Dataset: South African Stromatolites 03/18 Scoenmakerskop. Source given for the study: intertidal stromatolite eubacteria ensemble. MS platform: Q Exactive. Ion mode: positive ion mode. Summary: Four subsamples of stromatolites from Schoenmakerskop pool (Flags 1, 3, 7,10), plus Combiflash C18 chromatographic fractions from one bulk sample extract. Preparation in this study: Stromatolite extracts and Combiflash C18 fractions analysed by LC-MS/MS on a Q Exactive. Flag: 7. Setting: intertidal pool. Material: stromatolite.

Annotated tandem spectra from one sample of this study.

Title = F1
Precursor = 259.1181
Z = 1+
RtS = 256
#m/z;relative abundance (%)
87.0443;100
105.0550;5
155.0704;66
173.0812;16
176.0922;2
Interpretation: Composition C12H19O6+; not identified further.
Possible structures (probability): 0.19 4,8,12-trimethyl-1,5,9-trioxacyclododecane-2,6,10-trione, CC1CC(=O)OC(C)CC(=O)OC(C)CC(=O)O1 as [M+H]+ | 0.08 3R-[3R-(3R-Hydroxybutyryloxy)-butyryloxy)buteric acid, CC(O)CC(=O)OC(C)CC(=O)OC(C)CC(=O)O as [M+H-H2O]+ | 0.73 something else
Fragment ions: 87.0443 C4H7O2+ | 105.0550 C4H9O3+ | 155.0704 C8H11O3+ | 173.0812 C8H13O4+ (C4H6O2 lost)

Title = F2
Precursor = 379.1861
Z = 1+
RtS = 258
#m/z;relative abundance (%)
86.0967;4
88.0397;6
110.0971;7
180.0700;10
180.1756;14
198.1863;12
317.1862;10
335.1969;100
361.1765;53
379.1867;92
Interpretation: Tentative composition C19H27N2O6+.
Fragment ions: 86.0967 C5H12N+ | 88.0397 C3H6NO2+ | 110.0971 C7H12N+ | 180.1756 C12H22N+ | 317.1862 C18H25N2O3+ (CH2O3 lost) | 335.1969 C18H27N2O4+ (CO2 lost) | 361.1765 C19H25N2O5+ (H2O lost) | 379.1867 C19H27N2O6+ precursor

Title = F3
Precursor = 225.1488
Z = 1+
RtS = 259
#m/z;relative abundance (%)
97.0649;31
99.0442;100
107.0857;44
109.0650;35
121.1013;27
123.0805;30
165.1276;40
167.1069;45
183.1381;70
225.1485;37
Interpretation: Composition C13H21O3+; not identified further.
Fragment ions: 97.0649 C6H9O+ | 99.0442 C5H7O2+ | 107.0857 C8H11+ | 109.0650 C7H9O+ | 121.1013 C9H13+ | 123.0805 C8H11O+ | 165.1276 C11H17O+ (C2H4O2 lost) | 167.1069 C10H15O2+ (C3H6O lost) | 183.1381 C11H19O2+ (C2H2O lost) | 225.1485 C13H21O3+ precursor

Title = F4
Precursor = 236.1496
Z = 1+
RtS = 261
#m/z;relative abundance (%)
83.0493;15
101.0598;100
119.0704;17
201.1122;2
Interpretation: Composition C10H22NO5+; not identified further.
Fragment ions: 83.0493 C5H7O+ | 101.0598 C5H9O2+ | 119.0704 C5H11O3+

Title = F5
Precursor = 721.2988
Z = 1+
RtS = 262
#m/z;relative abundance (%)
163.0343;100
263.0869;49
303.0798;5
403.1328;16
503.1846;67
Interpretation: Not annotated.
